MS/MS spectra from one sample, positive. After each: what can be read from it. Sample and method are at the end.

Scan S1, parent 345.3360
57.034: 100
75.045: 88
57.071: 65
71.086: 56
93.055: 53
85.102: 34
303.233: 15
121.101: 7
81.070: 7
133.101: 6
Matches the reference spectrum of MG O-18:0: C21H44O3, ion [M+H]+. Belongs to ether monoacylglycerol. Elutes at 13.8 min.
Peaks: 121.101 C9H13+; 93.055 C3H9O3+; 85.102 C6H13+; 81.070 C6H9+; 75.045 C3H7O2+; 71.086 C5H11+; 57.071 C4H9+; 57.034 C3H5O+

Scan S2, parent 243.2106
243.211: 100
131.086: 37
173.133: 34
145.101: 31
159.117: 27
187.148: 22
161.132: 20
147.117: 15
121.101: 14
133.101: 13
The ion is C18H27+. Estimated probability 1.00. Elutes at 13.5 min.
Structure candidates for C18H28O [M+H-H2O]+, most likely first: 4% CCC=CCC=CCC=CC=CC(O)CC=CCC (in silico); 3% CCC=CCC=CC=CC(O)CC=CCC=CCC (in silico); 3% CCC=CCC=CCC=CCC=CC=CC(O)CC (in silico); 90% other
Peaks: 243.211 precursor; 187.148 C14H19+; 173.133 C13H17+; 161.132 C12H17+; 159.117 C12H15+; 147.117 C11H15+; 145.101 C11H13+; 133.101 C10H13+; 131.086 C10H11+; 121.101 C9H13+

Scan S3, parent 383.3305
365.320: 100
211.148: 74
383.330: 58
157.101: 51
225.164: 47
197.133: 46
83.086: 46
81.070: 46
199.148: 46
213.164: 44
The ion is C27H43O+. Likely class: Steroids and steroid derivatives. Estimated probability 1.00. Elutes at 13.6 min.
Structure candidates, most likely first: 8% CC(C)CCCC(C)C1CC=C2C3=C(CCC21C)C1(C)CCC(O)CC1=CC3 as [M+H]+; 6% CC(C)CCCC(C)C1CCC2C3C(O)C=C4CC(O)CCC4(C)C3CC(O)C12C as [M+H-2H2O]+; 86% other
Peaks: 383.330 precursor; 365.320 C27H41+; 225.164 C17H21+; 213.164 C16H21+; 211.148 C16H19+; 199.148 C15H19+; 197.133 C15H17+; 157.101 C12H13+; 83.086 C6H11+; 81.070 C6H9+

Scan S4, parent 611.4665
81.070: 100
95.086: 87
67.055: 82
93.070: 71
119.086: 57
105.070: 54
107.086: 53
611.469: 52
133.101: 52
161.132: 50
The ion is C39H63O5+. Estimated probability 0.99. Elutes at 13.8 min.
Peaks: 611.469 precursor; 161.132 C12H17+; 133.101 C10H13+; 119.086 C9H11+; 107.086 C8H11+; 105.070 C8H9+; 95.086 C7H11+; 93.070 C7H9+; 81.070 C6H9+; 67.055 C5H7+

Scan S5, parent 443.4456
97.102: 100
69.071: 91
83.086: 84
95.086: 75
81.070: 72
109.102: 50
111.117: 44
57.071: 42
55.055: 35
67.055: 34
Ion C28H59O3+, likely [M+H]+ of C28H58O3; structure open. Likely class: Fatty Acyls. Estimated probability 0.99. Elutes at 13.4 min.
Peaks: 111.117 C8H15+; 109.102 C8H13+; 97.102 C7H13+; 95.086 C7H11+; 83.086 C6H11+; 81.070 C6H9+; 69.071 C5H9+; 67.055 C5H7+; 57.071 C4H9+; 55.055 C4H7+

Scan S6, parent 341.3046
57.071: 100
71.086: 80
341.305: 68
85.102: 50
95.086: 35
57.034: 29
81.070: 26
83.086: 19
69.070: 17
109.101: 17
The ion is C21H41O3+. Likely class: Glycerolipids. Estimated probability 1.00. Elutes at 13.1 min.
Peaks: 341.305 precursor; 109.101 C8H13+; 95.086 C7H11+; 85.102 C6H13+; 83.086 C6H11+; 81.070 C6H9+; 71.086 C5H11+; 69.070 C5H9+; 57.071 C4H9+; 57.034 C3H5O+

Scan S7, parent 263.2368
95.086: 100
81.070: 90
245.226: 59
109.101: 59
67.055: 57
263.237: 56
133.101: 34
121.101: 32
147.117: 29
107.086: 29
The ion is C18H31O+. Likely class: Fatty Acyls. Estimated probability 1.00. Elutes at 14.2 min.
Peaks: 263.237 precursor; 245.226 C18H29+; 147.117 C11H15+; 133.101 C10H13+; 121.101 C9H13+; 109.101 C8H13+; 107.086 C8H11+; 95.086 C7H11+; 81.070 C6H9+; 67.055 C5H7+

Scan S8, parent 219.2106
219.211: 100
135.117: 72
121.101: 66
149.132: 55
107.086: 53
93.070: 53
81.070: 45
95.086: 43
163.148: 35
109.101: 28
The ion is C16H27+. Estimated probability 1.00. Elutes at 14.0 min.
Peaks: 219.211 precursor; 163.148 C12H19+; 149.132 C11H17+; 135.117 C10H15+; 121.101 C9H13+; 109.101 C8H13+; 107.086 C8H11+; 95.086 C7H11+; 93.070 C7H9+; 81.070 C6H9+

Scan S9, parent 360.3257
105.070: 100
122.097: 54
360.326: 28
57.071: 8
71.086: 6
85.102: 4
Ion C24H42NO+, likely [M+H]+ of C24H41NO; structure open. Likely class: Fatty Acyls. Estimated probability 0.99. Elutes at 13.4 min.
Structure candidates for C24H41NO [M+H]+, most likely first: 30% C16 0 N-Acyl 2-phenylethylamine, CCCCCCCCCCCCCCCC(=O)NCCc1ccccc1; 70% other
Peaks: 360.326 precursor; 122.097 C8H12N+; 105.070 C8H9+; 71.086 C5H11+; 57.071 C4H9+

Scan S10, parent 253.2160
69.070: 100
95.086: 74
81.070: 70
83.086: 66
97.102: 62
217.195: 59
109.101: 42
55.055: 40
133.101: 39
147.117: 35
The ion is C16H29O2+. Likely class: Fatty Acyls. Estimated probability 1.00. Elutes at 13.4 min.
Peaks: 217.195 C16H25+; 133.101 C10H13+; 109.101 C8H13+; 97.102 C7H13+; 95.086 C7H11+; 83.086 C6H11+; 81.070 C6H9+; 69.070 C5H9+; 55.055 C4H7+

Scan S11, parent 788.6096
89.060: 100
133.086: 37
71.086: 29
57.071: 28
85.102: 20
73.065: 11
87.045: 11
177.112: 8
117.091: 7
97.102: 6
Ion C40H86NO13+, likely [M+NH4]+ of C40H82O13; structure open. Likely class: Organooxygen compounds. Estimated probability 0.99. Elutes at 13.2 min.
Structure candidates for C40H82O13 [M+NH4]+, most likely first: 30% CCCCCCCCCCCCCCCCOCCOCCOCCOCCOCCOCCOCCOCCOCCOCCOCCOCCO; 70% other
Peaks: 177.112 C8H17O4+; 133.086 C6H13O3+; 117.091 C6H13O2+; 97.102 C7H13+; 89.060 C4H9O2+; 87.045 C4H7O2+; 85.102 C6H13+; 73.065 C4H9O+; 71.086 C5H11+; 57.071 C4H9+

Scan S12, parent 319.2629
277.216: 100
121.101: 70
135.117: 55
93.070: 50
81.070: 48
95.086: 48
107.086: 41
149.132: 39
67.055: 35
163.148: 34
The ion is C21H35O2+. Estimated probability 0.98. Elutes at 13.1 min.
Peaks: 277.216 C18H29O2+; 163.148 C12H19+; 149.132 C11H17+; 135.117 C10H15+; 121.101 C9H13+; 107.086 C8H11+; 95.086 C7H11+; 93.070 C7H9+; 81.070 C6H9+; 67.055 C5H7+

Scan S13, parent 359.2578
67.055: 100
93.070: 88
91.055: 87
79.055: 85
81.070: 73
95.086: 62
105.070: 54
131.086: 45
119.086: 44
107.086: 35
The ion is C23H35O3+. Estimated probability 1.00. Elutes at 13.7 min.
Peaks: 131.086 C10H11+; 119.086 C9H11+; 107.086 C8H11+; 105.070 C8H9+; 95.086 C7H11+; 93.070 C7H9+; 91.055 C7H7+; 81.070 C6H9+; 79.055 C6H7+; 67.055 C5H7+

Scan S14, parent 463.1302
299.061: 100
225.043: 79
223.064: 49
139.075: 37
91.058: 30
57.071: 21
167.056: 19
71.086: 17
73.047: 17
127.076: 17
The ion is C23H22F3N2O3S+. Estimated probability 0.97. Elutes at 14.0 min.
Peaks: 299.061 C16H13NO3S+•; 139.075 C8H11O2+; 127.076 C7H11O2+; 91.058 C4H11S+; 71.086 C5H11+; 57.071 C4H9+

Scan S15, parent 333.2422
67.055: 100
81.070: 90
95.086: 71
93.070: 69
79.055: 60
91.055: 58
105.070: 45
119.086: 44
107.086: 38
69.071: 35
The ion is C21H33O3+. Estimated probability 1.00. Elutes at 13.5 min.
Peaks: 119.086 C9H11+; 107.086 C8H11+; 105.070 C8H9+; 95.086 C7H11+; 93.070 C7H9+; 91.055 C7H7+; 81.070 C6H9+; 79.055 C6H7+; 69.071 C5H9+; 67.055 C5H7+

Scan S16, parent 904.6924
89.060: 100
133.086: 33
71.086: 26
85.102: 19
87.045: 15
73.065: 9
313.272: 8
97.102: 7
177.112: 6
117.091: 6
Ion C46H98NO15+, likely [M+NH4]+ of C46H94O15; structure open. Likely class: Organooxygen compounds. Estimated probability 0.95. Elutes at 14.1 min.
Structure candidates for C46H94O15 [M+NH4]+, most likely first: 49% CCCCCCCCCCCCCCCCCCOCCOCCOCCOCCOCCOCCOCCOCCOCCOCCOCCOCCOCCOCCO; 51% other
Peaks: 177.112 C8H17O4+; 133.086 C6H13O3+; 117.091 C6H13O2+; 97.102 C7H13+; 89.060 C4H9O2+; 87.045 C4H7O2+; 85.102 C6H13+; 73.065 C4H9O+; 71.086 C5H11+

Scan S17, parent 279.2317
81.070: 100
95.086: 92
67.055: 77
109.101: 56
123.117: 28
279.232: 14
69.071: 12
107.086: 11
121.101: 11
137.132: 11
The ion is C18H31O2+. Likely class: Fatty Acyls. Estimated probability 1.00. Elutes at 13.5 min.
Peaks: 279.232 precursor; 137.132 C10H17+; 123.117 C9H15+; 121.101 C9H13+; 109.101 C8H13+; 107.086 C8H11+; 95.086 C7H11+; 81.070 C6H9+; 69.071 C5H9+; 67.055 C5H7+

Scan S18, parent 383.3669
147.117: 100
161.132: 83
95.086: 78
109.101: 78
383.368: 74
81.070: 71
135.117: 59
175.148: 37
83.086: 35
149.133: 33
The ion is C28H47+. Likely class: Steroids and steroid derivatives. Estimated probability 1.00. Elutes at 13.9 min.
Structure candidates, most likely first: 26% Campesterol, CC(C)C(C)CCC(C)C1CCC2C3CC=C4CC(O)CCC4(C)C3CCC12C as [M+H-H2O]+; 4% 6alpha-hydroxycampestanol, CC(C)C(C)CCC(C)C1CCC2C3CC(O)C4CC(O)CCC4(C)C3CCC12C as [M+H-2H2O]+; 70% other
Peaks: 383.368 precursor; 175.148 C13H19+; 161.132 C12H17+; 149.133 C11H17+; 147.117 C11H15+; 135.117 C10H15+; 109.101 C8H13+; 95.086 C7H11+; 83.086 C6H11+; 81.070 C6H9+

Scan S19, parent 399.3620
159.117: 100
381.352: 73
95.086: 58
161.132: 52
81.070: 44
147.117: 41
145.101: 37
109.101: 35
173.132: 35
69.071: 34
The ion is C28H47O+. Likely class: Steroids and steroid derivatives. Estimated probability 1.00. Elutes at 14.0 min.
Peaks: 381.352 C28H45+; 173.132 C13H17+; 161.132 C12H17+; 159.117 C12H15+; 147.117 C11H15+; 145.101 C11H13+; 109.101 C8H13+; 95.086 C7H11+; 81.070 C6H9+; 69.071 C5H9+

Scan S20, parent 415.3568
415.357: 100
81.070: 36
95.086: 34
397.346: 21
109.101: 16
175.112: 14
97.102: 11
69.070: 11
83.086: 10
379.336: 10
Ion C28H47O2+, likely [M+H]+ of C28H46O2; structure open. Likely class: Steroids and steroid derivatives. Estimated probability 0.90. Elutes at 14.2 min.
Structure candidates for C28H46O2 [M+H]+, most likely first: 21% 7-Ketocampesterol, CC(C)C(C)CCC(C)C1CCC2C3C(=O)C=C4CC(O)CCC4(C)C3CCC12C; 10% CC(C)C(C)CCC(C)C1CCC2C3C(C=O)=C4CC(O)CCC4(C)C3CCC12C; 10% CCC(CCCC1CCC2C3C(=O)C=C4CC(O)CCC4(C)C3CCC12C)C(C)C; 7% CC(CCCC(C)(C)C)C1CCC2C3C(=O)C=C4CC(O)CCC4(C)C3CCC12C; 7% CC(C)CCCC(C)C1CCC2C3CC(=C=O)C4CC(O)CCC4(C)C3CCC12C; 45% other
Peaks: 415.357 precursor; 397.346 C28H45O+; 175.112 C12H15O+; 109.101 C8H13+; 97.102 C7H13+; 95.086 C7H11+; 83.086 C6H11+; 81.070 C6H9+; 69.070 C5H9+

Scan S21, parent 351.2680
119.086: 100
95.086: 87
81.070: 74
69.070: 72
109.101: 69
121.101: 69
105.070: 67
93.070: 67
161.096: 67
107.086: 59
The ion is C25H35O+. Likely class: Prenol lipids. Estimated probability 1.00. Elutes at 13.8 min.
Peaks: 161.096 C11H13O+; 121.101 C9H13+; 119.086 C9H11+; 109.101 C8H13+; 107.086 C8H11+; 105.070 C8H9+; 95.086 C7H11+; 93.070 C7H9+; 81.070 C6H9+; 69.070 C5H9+

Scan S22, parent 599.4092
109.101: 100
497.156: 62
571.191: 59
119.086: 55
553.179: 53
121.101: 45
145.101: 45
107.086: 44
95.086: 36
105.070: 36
The ion is C40H55O4+. Likely class: Prenol lipids. Estimated probability 0.97. Elutes at 13.4 min.
Peaks: 145.101 C11H13+; 121.101 C9H13+; 119.086 C9H11+; 109.101 C8H13+; 107.086 C8H11+; 105.070 C8H9+; 95.086 C7H11+

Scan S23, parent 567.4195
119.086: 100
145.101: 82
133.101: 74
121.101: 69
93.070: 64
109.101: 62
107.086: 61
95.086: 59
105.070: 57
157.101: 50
The ion is C40H55O2+. Likely class: Prenol lipids. Estimated probability 1.00. Elutes at 13.7 min.
Peaks: 157.101 C12H13+; 145.101 C11H13+; 133.101 C10H13+; 121.101 C9H13+; 119.086 C9H11+; 109.101 C8H13+; 107.086 C8H11+; 105.070 C8H9+; 95.086 C7H11+; 93.070 C7H9+

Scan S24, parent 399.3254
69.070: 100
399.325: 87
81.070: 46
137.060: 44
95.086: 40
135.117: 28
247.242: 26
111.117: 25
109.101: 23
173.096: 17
The ion is C27H43O2+. Likely class: Steroids and steroid derivatives. Estimated probability 0.99. Elutes at 13.8 min.
Structure candidates, most likely first: 6% CC(C)CCCC(C)C1CCC2C3CC(=O)C4CC(=O)C=CC4(C)C3CCC12C as [M+H]+; 5% CC(C)CCCC(C)C1CCC2C3CC(=O)C4=CC(O)C(O)CC4(C)C3CCC12C as [M+H-H2O]+; 89% other
Peaks: 399.325 precursor; 247.242 C18H31+; 173.096 C12H13O+; 137.060 C8H9O2+; 135.117 C10H15+; 111.117 C8H15+; 109.101 C8H13+; 95.086 C7H11+; 81.070 C6H9+; 69.070 C5H9+

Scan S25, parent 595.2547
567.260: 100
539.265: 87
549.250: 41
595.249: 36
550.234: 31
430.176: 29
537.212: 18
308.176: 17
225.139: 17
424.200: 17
Formula only (level 4): ion C27H32FN10O5+; adduct uncertain. Elutes at 13.1 min.
Peaks: 595.249 precursor; 567.260 C26H32FN10O4+; 550.234 C26H29FN9O4+; 549.250 C26H30FN10O3+; 539.265 C25H32FN10O3+; 537.212 C24H26FN10O4+; 225.139 C15H17N2+

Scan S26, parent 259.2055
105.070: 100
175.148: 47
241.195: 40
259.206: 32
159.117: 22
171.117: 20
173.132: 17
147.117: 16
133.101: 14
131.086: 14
The ion is C18H27O+. Likely class: Fatty Acyls. Estimated probability 1.00. Elutes at 13.1 min.
Peaks: 259.206 precursor; 241.195 C18H25+; 175.148 C13H19+; 173.132 C13H17+; 171.117 C13H15+; 159.117 C12H15+; 147.117 C11H15+; 133.101 C10H13+; 131.086 C10H11+; 105.070 C8H9+

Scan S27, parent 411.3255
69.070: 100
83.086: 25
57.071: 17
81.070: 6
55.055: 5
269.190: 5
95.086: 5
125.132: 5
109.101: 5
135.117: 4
The ion is C28H43O2+. Likely class: Steroids and steroid derivatives. Estimated probability 1.00. Elutes at 14.1 min.
Peaks: 269.190 C19H25O+; 135.117 C10H15+; 125.132 C9H17+; 109.101 C8H13+; 95.086 C7H11+; 83.086 C6H11+; 81.070 C6H9+; 69.070 C5H9+; 57.071 C4H9+; 55.055 C4H7+

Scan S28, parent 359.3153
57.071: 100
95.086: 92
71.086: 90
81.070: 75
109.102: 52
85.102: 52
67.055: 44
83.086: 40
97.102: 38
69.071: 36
[M+H]+ of MG 18:0, C21H42O4; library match, given at the level the spectrum supports. Belongs to monoacylglycerol. Elutes at 13.2 min.
Peaks: 109.102 C8H13+; 97.102 C7H13+; 95.086 C7H11+; 85.102 C6H13+; 83.086 C6H11+; 81.070 C6H9+; 71.086 C5H11+; 69.071 C5H9+; 67.055 C5H7+; 57.071 C4H9+

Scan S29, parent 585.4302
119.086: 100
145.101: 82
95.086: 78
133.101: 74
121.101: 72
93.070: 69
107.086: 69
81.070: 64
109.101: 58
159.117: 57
[M+H]+ of C40H56O3. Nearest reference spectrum Antheraxanthin, CC(C=CC=C(C)C=CC1=C(C)CC(O)CC1(C)C)=CC=CC=C(C)C=CC=C(C)C=CC12OC1(C)CC(O)CC2(C)C; the fit is partial, so an isomer is as likely. Class: Prenol lipids. Elutes at 13.7 min.
Peaks: 159.117 C12H15+; 145.101 C11H13+; 133.101 C10H13+; 121.101 C9H13+; 119.086 C9H11+; 109.101 C8H13+; 107.086 C8H11+; 95.086 C7H11+; 93.070 C7H9+

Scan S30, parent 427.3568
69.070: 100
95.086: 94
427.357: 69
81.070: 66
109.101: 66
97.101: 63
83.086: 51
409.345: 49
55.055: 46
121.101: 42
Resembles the [M+H]+ spectrum of Ergosterol peroxide (CC(C)C(C)C=CC(C)C1CCC2C1(C)CCC1C23C=CC2(CC(O)CCC12C)OO3, m/z 429.3363); the precursor differs by +CH2 -O. That gives C29H46O2 ([M+H]+). Treat the relationship as a lead only. Elutes at 13.8 min.
Peaks: 427.357 precursor; 121.101 C9H13+; 109.101 C8H13+; 97.101 C7H13+; 95.086 C7H11+; 83.086 C6H11+; 81.070 C6H9+; 69.070 C5H9+; 55.055 C4H7+

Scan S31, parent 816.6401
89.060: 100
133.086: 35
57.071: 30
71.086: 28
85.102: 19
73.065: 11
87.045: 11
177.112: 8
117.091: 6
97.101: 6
Ion C42H90NO13+, likely [M+NH4]+ of C42H86O13; structure open. Likely class: Organooxygen compounds. Estimated probability 0.98. Elutes at 14.1 min.
Structure candidates for C42H86O13 [M+NH4]+, most likely first: 49% CCCCCCCCCCCCCCCCCCOCCOCCOCCOCCOCCOCCOCCOCCOCCOCCOCCOCCO; 51% other
Peaks: 177.112 C8H17O4+; 133.086 C6H13O3+; 117.091 C6H13O2+; 97.101 C7H13+; 89.060 C4H9O2+; 87.045 C4H7O2+; 85.102 C6H13+; 73.065 C4H9O+; 71.086 C5H11+; 57.071 C4H9+

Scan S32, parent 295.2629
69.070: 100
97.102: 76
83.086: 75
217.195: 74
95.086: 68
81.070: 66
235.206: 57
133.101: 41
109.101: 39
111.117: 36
The ion is C19H35O2+. Likely class: Fatty Acyls. Estimated probability 1.00. Elutes at 13.4 min.
Peaks: 235.206 C16H27O+; 217.195 C16H25+; 133.101 C10H13+; 111.117 C8H15+; 109.101 C8H13+; 97.102 C7H13+; 95.086 C7H11+; 83.086 C6H11+; 81.070 C6H9+; 69.070 C5H9+

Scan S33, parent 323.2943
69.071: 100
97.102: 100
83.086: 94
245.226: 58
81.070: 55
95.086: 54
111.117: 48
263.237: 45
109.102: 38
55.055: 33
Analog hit: FA 18:2 | [M+H]+ | delta +42.0470 | +C3H6. Likely C21H38O2, observed as [M+H]+. Likely change: C3H6 more (longer chain). Elutes at 14.2 min.
Peaks: 263.237 C18H31O+; 245.226 C18H29+; 111.117 C8H15+; 109.102 C8H13+; 97.102 C7H13+; 95.086 C7H11+; 83.086 C6H11+; 81.070 C6H9+; 69.071 C5H9+

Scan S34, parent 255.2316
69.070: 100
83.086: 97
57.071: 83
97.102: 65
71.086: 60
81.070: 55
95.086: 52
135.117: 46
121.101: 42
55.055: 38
The ion is C16H31O2+. Likely class: Fatty Acyls. Estimated probability 1.00. Elutes at 14.0 min.
Peaks: 135.117 C10H15+; 121.101 C9H13+; 97.102 C7H13+; 95.086 C7H11+; 83.086 C6H11+; 81.070 C6H9+; 71.086 C5H11+; 69.070 C5H9+; 57.071 C4H9+; 55.055 C4H7+

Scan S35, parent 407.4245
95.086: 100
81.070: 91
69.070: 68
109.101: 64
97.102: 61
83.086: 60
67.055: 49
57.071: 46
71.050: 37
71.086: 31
The ion is C28H55O+. Estimated probability 0.97. Elutes at 13.5 min.
Structure candidates for C28H54O [M+H]+, most likely first: 9% octacosa-19,22-dien-10-ol, CCCCCC=CCC=CCCCCCCCCC(O)CCCCCCCCC; 5% octacosa-19,22-dien-11-ol, CCCCCC=CCC=CCCCCCCCC(O)CCCCCCCCCC; 3% CCCCCCCCC=CCCCCCCCCCCCCCCCCC(C)=O (in silico); 83% other
Peaks: 109.101 C8H13+; 97.102 C7H13+; 95.086 C7H11+; 83.086 C6H11+; 81.070 C6H9+; 71.086 C5H11+; 71.050 C4H7O+; 69.070 C5H9+; 67.055 C5H7+; 57.071 C4H9+

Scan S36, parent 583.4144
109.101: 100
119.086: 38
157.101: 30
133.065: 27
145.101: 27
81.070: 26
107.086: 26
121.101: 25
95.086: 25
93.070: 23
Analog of Astaxanthin (CC(C=CC=C(C)C=CC1C(C)C(=O)C(=O)CC1(C)C)=CC=CC=C(C)C=CC=C(C)C=CC1C(C)C(=O)C(=O)CC1(C)C); mass difference -13.9793, +H2 -O. So [M+H]+ of C40H54O3. Likely change: a carbonyl reduced to CH2. The link is tentative. Elutes at 13.6 min.
Peaks: 157.101 C12H13+; 145.101 C11H13+; 133.065 C9H9O+; 121.101 C9H13+; 119.086 C9H11+; 109.101 C8H13+; 107.086 C8H11+; 95.086 C7H11+; 93.070 C7H9+; 81.070 C6H9+

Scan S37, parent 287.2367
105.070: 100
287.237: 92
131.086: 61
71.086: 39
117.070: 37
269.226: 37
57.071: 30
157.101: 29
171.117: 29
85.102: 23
The ion is C20H31O+. Likely class: Fatty Acyls. Estimated probability 1.00. Elutes at 13.8 min.
Peaks: 287.237 precursor; 269.226 C20H29+; 171.117 C13H15+; 157.101 C12H13+; 131.086 C10H11+; 117.070 C9H9+; 105.070 C8H9+; 85.102 C6H13+; 71.086 C5H11+; 57.071 C4H9+

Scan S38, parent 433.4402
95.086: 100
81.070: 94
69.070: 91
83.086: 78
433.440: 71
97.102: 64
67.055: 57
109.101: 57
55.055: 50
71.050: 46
Ion formula probably C30H57O+. Estimated probability 0.69. Elutes at 13.1 min.
Peaks: 433.440 precursor; 109.101 C8H13+; 97.102 C7H13+; 95.086 C7H11+; 83.086 C6H11+; 81.070 C6H9+; 71.050 C4H7O+; 69.070 C5H9+; 67.055 C5H7+; 55.055 C4H7+

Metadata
Sample origin: Rivularia sp.
Mass spectrometer: Q Exactive HF
Material: cyanobacterial biofilm crude extract
Title: Native Metabolomics - Chymotrypsin Binding Validation Experiments
